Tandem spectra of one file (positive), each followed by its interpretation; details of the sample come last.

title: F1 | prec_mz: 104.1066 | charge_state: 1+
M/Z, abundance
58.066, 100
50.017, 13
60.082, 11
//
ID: C5H14NO, seen as [M]+; assigned to Choline, C[N+](C)(C)CCO. Elutes at 3.7 min.
Peak formulas, by exact mass: 58.066 C3H8N+ dimethyliminium | 60.082 C3H10N+ protonated trimethylamine
Possible structures for C5H14NO [M]+ (probability): 0.90 Choline, C[N+](C)(C)CCO | 0.10 not listed

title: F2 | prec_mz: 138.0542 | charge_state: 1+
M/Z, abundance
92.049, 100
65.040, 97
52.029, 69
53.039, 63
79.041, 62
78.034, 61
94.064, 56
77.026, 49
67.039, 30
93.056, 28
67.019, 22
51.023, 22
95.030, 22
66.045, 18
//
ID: Composition C7H8NO2+; not identified further. Class: Pyridines and derivatives. Elutes at 3.7 min.
Peak formulas, by exact mass: 51.023 C4H3+ (loss of C3H5NO2) | 53.039 C4H5+ (loss of C3H3NO2) | 65.040 C5H5+ (loss of C2H3NO2) | 67.019 C4H3O+ (loss of C3H5NO) | 78.034 C5H4N+ (loss of C2H4O2) | 92.049 C6H6N+ (loss of CH2O2) | 94.064 C6H8N+ (loss of CO2)

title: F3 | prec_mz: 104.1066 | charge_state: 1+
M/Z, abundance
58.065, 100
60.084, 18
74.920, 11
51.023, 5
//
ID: Composition C5H14NO+; not identified further. Elutes at 3.7 min.
Peak formulas, by exact mass: 58.065 C3H8N+ (loss of C2H6O)

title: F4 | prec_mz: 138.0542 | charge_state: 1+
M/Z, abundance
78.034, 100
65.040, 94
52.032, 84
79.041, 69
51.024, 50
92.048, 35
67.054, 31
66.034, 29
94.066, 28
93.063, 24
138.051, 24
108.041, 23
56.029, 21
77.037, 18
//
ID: Composition C7H8NO2+; not identified further. Class: Pyridines and derivatives. Elutes at 3.7 min.
Peak formulas, by exact mass: 51.024 C4H3+ (loss of C3H5NO2) | 65.040 C5H5+ (loss of C2H3NO2) | 66.034 C4H4N+ (loss of C3H4O2) | 67.054 C5H7+ (loss of C2HNO2) | 77.037 C6H5+ (loss of CH3NO2) | 78.034 C5H4N+ (loss of C2H4O2) | 94.066 C6H8N+ (loss of CO2)

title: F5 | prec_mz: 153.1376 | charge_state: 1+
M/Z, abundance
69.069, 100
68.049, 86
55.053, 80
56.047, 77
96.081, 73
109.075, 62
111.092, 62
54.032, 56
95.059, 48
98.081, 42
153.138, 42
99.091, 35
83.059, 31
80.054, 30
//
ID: Composition C9H17N2+; not identified further. Elutes at 3.7 min.
Peak formulas, by exact mass: 55.053 C4H7+ (loss of C5H10N2) | 68.049 C4H6N+ (loss of C5H11N) | 69.069 C5H9+ (loss of C4H8N2) | 83.059 C4H7N2+ (loss of C5H10) | 95.059 C5H7N2+ (loss of C4H10) | 96.081 C6H10N+ (loss of C3H7N) | 99.091 C5H11N2+ (loss of C4H6) | 109.075 C6H9N2+ (loss of C3H8) | 111.092 C6H11N2+ (loss of C3H6) | 153.138 C9H17N2+ precursor

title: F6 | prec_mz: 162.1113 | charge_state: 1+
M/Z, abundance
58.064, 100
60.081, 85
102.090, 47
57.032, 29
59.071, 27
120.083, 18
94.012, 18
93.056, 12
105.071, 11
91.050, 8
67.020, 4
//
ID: Composition C7H16NO3+; not identified further. Elutes at 3.7 min.
Peak formulas, by exact mass: 57.032 C3H5O+ | 58.064 C3H8N+ | 60.081 C3H10N+ | 93.056 C3H9O3+ (loss of C4H7N) | 102.090 C5H12NO+ (loss of C2H4O2)

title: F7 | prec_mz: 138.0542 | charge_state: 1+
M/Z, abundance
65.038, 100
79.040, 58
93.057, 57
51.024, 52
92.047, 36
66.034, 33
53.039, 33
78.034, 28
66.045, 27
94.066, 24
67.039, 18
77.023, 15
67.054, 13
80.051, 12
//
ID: Composition C7H8NO2+; not identified further. Class: Pyridines and derivatives. Elutes at 3.7 min.
Peak formulas, by exact mass: 51.024 C4H3+ (loss of C3H5NO2) | 53.039 C4H5+ (loss of C3H3NO2) | 65.038 C5H5+ (loss of C2H3NO2) | 66.034 C4H4N+ (loss of C3H4O2) | 67.054 C5H7+ (loss of C2HNO2) | 78.034 C5H4N+ (loss of C2H4O2) | 94.066 C6H8N+ (loss of CO2)

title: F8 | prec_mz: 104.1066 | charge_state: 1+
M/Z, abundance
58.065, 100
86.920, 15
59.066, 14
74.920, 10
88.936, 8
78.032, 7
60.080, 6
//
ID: Composition C5H14NO+; not identified further. Class: Organonitrogen compounds. Elutes at 3.7 min.
Peak formulas, by exact mass: 58.065 C3H8N+ (loss of C2H6O) | 60.080 C3H10N+ (loss of C2H4O)

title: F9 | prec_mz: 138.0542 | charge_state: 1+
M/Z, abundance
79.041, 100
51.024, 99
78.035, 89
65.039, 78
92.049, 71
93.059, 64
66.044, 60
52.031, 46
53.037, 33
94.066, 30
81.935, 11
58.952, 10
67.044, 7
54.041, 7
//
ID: Composition C7H8NO2+; not identified further. Class: Pyridines and derivatives. Elutes at 3.7 min.
Peak formulas, by exact mass: 53.037 C4H5+ (loss of C3H3NO2) | 65.039 C5H5+ (loss of C2H3NO2) | 78.035 C5H4N+ (loss of C2H4O2) | 92.049 C6H6N+ (loss of CH2O2) | 94.066 C6H8N+ (loss of CO2)

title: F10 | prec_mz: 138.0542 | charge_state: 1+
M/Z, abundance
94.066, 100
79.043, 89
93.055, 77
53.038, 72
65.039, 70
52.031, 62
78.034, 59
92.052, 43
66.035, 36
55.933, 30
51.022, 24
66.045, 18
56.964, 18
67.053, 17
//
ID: Composition C7H8NO2+; not identified further. Class: Pyridines and derivatives. Elutes at 3.7 min.
Peak formulas, by exact mass: 51.022 C4H3+ (loss of C3H5NO2) | 53.038 C4H5+ (loss of C3H3NO2) | 65.039 C5H5+ (loss of C2H3NO2) | 66.035 C4H4N+ (loss of C3H4O2) | 67.053 C5H7+ (loss of C2HNO2) | 78.034 C5H4N+ (loss of C2H4O2) | 94.066 C6H8N+ (loss of CO2)

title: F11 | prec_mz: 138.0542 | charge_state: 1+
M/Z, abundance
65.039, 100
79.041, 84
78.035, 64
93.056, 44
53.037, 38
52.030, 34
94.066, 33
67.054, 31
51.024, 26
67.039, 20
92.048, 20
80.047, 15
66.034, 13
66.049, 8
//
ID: Composition C7H8NO2+; not identified further. Class: Pyridines and derivatives. Elutes at 3.7 min.
Peak formulas, by exact mass: 51.024 C4H3+ (loss of C3H5NO2) | 53.037 C4H5+ (loss of C3H3NO2) | 65.039 C5H5+ (loss of C2H3NO2) | 66.034 C4H4N+ (loss of C3H4O2) | 67.054 C5H7+ (loss of C2HNO2) | 78.035 C5H4N+ (loss of C2H4O2) | 94.066 C6H8N+ (loss of CO2)

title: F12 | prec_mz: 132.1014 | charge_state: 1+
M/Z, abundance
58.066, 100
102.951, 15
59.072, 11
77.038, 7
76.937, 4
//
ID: Composition C6H14NO2+; not identified further. Elutes at 3.8 min.
Peak formulas, by exact mass: 58.066 C3H8N+ (loss of C3H6O2)
Possible structures (probability): 0.14 Alanine betaine, CC(C(=O)[O-])[N+](C)(C)C as [M+H]+ | 0.06 (2-methoxy-2-oxoethyl)-trimethylazanium, COC(=O)C[N+](C)(C)C as [M]+ | 0.05 Beta-alanine betaine, C[N+](C)(C)CCC(=O)[O-] as [M+H]+ | 0.03 (3-hydroxy-2-oxopropyl)-trimethylazanium, C[N+](C)(C)CC(=O)CO as [M]+ | 0.72 not listed

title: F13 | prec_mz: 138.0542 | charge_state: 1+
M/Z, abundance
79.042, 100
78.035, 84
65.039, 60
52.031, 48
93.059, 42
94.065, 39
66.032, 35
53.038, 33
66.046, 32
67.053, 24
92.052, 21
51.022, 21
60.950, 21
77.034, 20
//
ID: Composition C7H8NO2+; not identified further. Class: Pyridines and derivatives. Elutes at 3.8 min.
Peak formulas, by exact mass: 51.022 C4H3+ (loss of C3H5NO2) | 53.038 C4H5+ (loss of C3H3NO2) | 65.039 C5H5+ (loss of C2H3NO2) | 66.032 C4H4N+ (loss of C3H4O2) | 67.053 C5H7+ (loss of C2HNO2) | 78.035 C5H4N+ (loss of C2H4O2) | 94.065 C6H8N+ (loss of CO2)

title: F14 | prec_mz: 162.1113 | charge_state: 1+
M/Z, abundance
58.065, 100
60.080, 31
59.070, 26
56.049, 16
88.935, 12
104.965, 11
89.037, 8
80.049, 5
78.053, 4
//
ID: Composition C7H16NO3+; not identified further. Elutes at 3.8 min.
Peak formulas, by exact mass: 56.049 C3H6N+ | 58.065 C3H8N+ | 60.080 C3H10N+ | 80.049 C5H6N+ (loss of C2H10O3)

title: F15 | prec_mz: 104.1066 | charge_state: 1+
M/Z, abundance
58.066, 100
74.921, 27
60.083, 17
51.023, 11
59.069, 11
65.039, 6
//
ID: Composition C5H14NO+; not identified further. Class: Organonitrogen compounds. Elutes at 3.8 min.
Peak formulas, by exact mass: 58.066 C3H8N+ (loss of C2H6O)

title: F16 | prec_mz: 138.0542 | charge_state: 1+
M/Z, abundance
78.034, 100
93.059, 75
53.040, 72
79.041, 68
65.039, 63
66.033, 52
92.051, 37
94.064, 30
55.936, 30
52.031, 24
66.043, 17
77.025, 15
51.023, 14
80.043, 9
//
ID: Composition C7H8NO2+; not identified further. Class: Pyridines and derivatives. Elutes at 3.8 min.
Peak formulas, by exact mass: 51.023 C4H3+ (loss of C3H5NO2) | 65.039 C5H5+ (loss of C2H3NO2) | 66.033 C4H4N+ (loss of C3H4O2) | 78.034 C5H4N+ (loss of C2H4O2)

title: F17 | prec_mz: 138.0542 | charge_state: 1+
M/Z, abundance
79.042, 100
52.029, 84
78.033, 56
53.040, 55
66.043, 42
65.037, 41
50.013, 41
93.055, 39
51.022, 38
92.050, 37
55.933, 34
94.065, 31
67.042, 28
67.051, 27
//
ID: Composition C7H8NO2+; not identified further. Class: Pyridines and derivatives. Elutes at 3.8 min.
Peak formulas, by exact mass: 51.022 C4H3+ (loss of C3H5NO2) | 65.037 C5H5+ (loss of C2H3NO2) | 78.033 C5H4N+ (loss of C2H4O2) | 92.050 C6H6N+ (loss of CH2O2) | 94.065 C6H8N+ (loss of CO2)

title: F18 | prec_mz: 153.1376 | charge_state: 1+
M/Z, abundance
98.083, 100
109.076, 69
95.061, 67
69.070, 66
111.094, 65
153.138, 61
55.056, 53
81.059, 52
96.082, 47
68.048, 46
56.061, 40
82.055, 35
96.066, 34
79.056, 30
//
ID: Composition C9H17N2+; not identified further. Class: Azepanes. Elutes at 3.8 min.
Peak formulas, by exact mass: 69.070 C5H9+ (loss of C4H8N2) | 79.056 C6H7+ (loss of C3H10N2) | 95.061 C5H7N2+ (loss of C4H10) | 109.076 C6H9N2+ (loss of C3H8) | 153.138 C9H17N2+ precursor

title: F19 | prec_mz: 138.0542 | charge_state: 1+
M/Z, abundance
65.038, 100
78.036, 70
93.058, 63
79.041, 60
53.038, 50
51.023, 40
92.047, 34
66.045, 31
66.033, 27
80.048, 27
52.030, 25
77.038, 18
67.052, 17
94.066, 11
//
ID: Composition C7H8NO2+; not identified further. Class: Pyridines and derivatives. Elutes at 3.8 min.
Peak formulas, by exact mass: 51.023 C4H3+ (loss of C3H5NO2) | 53.038 C4H5+ (loss of C3H3NO2) | 65.038 C5H5+ (loss of C2H3NO2) | 66.033 C4H4N+ (loss of C3H4O2) | 77.038 C6H5+ (loss of CH3NO2) | 80.048 C5H6N+ (loss of C2H2O2) | 94.066 C6H8N+ (loss of CO2)

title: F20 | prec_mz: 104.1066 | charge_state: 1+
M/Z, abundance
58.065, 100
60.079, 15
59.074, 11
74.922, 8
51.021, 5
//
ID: Composition C5H14NO+; not identified further. Class: Organonitrogen compounds. Elutes at 3.8 min.
Peak formulas, by exact mass: 58.065 C3H8N+ (loss of C2H6O) | 60.079 C3H10N+ (loss of C2H4O)

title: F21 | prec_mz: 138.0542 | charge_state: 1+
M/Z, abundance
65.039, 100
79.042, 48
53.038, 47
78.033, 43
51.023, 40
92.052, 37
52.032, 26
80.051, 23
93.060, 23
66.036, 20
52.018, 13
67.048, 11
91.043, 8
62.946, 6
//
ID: Composition C7H8NO2+; not identified further. Class: Pyridines and derivatives. Elutes at 3.8 min.
Peak formulas, by exact mass: 51.023 C4H3+ (loss of C3H5NO2) | 52.018 C3H2N+ (loss of C4H6O2) | 53.038 C4H5+ (loss of C3H3NO2) | 65.039 C5H5+ (loss of C2H3NO2) | 78.033 C5H4N+ (loss of C2H4O2)

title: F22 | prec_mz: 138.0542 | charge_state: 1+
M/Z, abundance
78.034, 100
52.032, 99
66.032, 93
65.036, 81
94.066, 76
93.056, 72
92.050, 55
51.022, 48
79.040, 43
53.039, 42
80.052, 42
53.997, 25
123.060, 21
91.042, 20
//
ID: Composition C7H8NO2+; not identified further. Class: Pyridines and derivatives. Elutes at 3.8 min.
Peak formulas, by exact mass: 51.022 C4H3+ (loss of C3H5NO2) | 53.039 C4H5+ (loss of C3H3NO2) | 53.997 C2NO+ (loss of C5H8O) | 78.034 C5H4N+ (loss of C2H4O2) | 92.050 C6H6N+ (loss of CH2O2) | 94.066 C6H8N+ (loss of CO2)

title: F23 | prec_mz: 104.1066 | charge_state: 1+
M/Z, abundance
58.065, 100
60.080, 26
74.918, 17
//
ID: Composition C5H14NO+; not identified further. Class: Organonitrogen compounds. Elutes at 3.8 min.
Peak formulas, by exact mass: 58.065 C3H8N+ (loss of C2H6O) | 60.080 C3H10N+ (loss of C2H4O)

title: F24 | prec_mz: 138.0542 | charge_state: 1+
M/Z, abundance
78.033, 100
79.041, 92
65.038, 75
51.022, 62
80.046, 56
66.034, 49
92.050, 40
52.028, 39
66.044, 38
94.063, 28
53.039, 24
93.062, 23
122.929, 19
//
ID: Composition C7H8NO2+; not identified further. Class: Pyridines and derivatives. Elutes at 3.8 min.
Peak formulas, by exact mass: 51.022 C4H3+ (loss of C3H5NO2) | 53.039 C4H5+ (loss of C3H3NO2) | 65.038 C5H5+ (loss of C2H3NO2) | 66.034 C4H4N+ (loss of C3H4O2) | 78.033 C5H4N+ (loss of C2H4O2) | 92.050 C6H6N+ (loss of CH2O2)

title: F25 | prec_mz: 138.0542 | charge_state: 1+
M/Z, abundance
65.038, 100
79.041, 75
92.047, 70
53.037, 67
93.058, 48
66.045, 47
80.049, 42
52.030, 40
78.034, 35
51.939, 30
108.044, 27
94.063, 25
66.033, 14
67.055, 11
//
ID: Composition C7H8NO2+; not identified further. Class: Pyridines and derivatives. Elutes at 3.9 min.
Peak formulas, by exact mass: 65.038 C5H5+ (loss of C2H3NO2) | 66.033 C4H4N+ (loss of C3H4O2) | 67.055 C5H7+ (loss of C2HNO2) | 78.034 C5H4N+ (loss of C2H4O2) | 80.049 C5H6N+ (loss of C2H2O2) | 108.044 C6H6NO+ (loss of CH2O)

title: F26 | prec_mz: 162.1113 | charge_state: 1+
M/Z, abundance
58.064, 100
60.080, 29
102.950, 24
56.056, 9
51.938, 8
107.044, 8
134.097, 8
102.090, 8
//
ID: Composition C7H16NO3+; not identified further. Elutes at 3.9 min.
Peak formulas, by exact mass: 58.064 C3H8N+ | 60.080 C3H10N+

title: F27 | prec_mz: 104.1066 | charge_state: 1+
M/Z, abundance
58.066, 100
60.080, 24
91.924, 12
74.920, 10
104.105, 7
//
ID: Composition C5H14NO+; not identified further. Class: Organonitrogen compounds. Elutes at 3.9 min.
Peak formulas, by exact mass: 58.066 C3H8N+ (loss of C2H6O) | 60.080 C3H10N+ (loss of C2H4O)

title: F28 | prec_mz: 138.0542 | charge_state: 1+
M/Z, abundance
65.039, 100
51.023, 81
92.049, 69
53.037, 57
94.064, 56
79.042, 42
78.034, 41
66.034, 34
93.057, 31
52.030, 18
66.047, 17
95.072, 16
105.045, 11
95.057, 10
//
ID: Composition C7H8NO2+; not identified further. Class: Pyridines and derivatives. Elutes at 3.9 min.
Peak formulas, by exact mass: 51.023 C4H3+ (loss of C3H5NO2) | 53.037 C4H5+ (loss of C3H3NO2) | 65.039 C5H5+ (loss of C2H3NO2) | 66.034 C4H4N+ (loss of C3H4O2) | 78.034 C5H4N+ (loss of C2H4O2) | 92.049 C6H6N+ (loss of CH2O2) | 94.064 C6H8N+ (loss of CO2)

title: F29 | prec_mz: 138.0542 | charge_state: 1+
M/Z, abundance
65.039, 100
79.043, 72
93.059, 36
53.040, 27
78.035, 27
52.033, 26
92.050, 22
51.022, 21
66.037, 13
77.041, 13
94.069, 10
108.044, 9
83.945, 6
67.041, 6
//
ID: Composition C7H8NO2+; not identified further. Class: Pyridines and derivatives. Elutes at 3.9 min.
Peak formulas, by exact mass: 51.022 C4H3+ (loss of C3H5NO2) | 53.040 C4H5+ (loss of C3H3NO2) | 65.039 C5H5+ (loss of C2H3NO2) | 78.035 C5H4N+ (loss of C2H4O2) | 92.050 C6H6N+ (loss of CH2O2) | 108.044 C6H6NO+ (loss of CH2O)

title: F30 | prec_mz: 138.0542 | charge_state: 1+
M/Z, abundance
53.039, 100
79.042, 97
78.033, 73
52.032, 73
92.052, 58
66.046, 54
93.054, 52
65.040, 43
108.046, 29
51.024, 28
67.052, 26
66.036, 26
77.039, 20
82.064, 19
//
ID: Composition C7H8NO2+; not identified further. Class: Pyridines and derivatives. Elutes at 3.9 min.
Peak formulas, by exact mass: 51.024 C4H3+ (loss of C3H5NO2) | 53.039 C4H5+ (loss of C3H3NO2) | 77.039 C6H5+ (loss of CH3NO2) | 78.033 C5H4N+ (loss of C2H4O2) | 82.064 C5H8N+ (loss of C2O2) | 108.046 C6H6NO+ (loss of CH2O)

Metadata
Study design: The study prioritised one sponge extract containing a new alkaloid family.
This injection: method: UPLC-QTOF MS/MS, Agilent 6545; run type: standard
Data set: Marine Specimens Lab
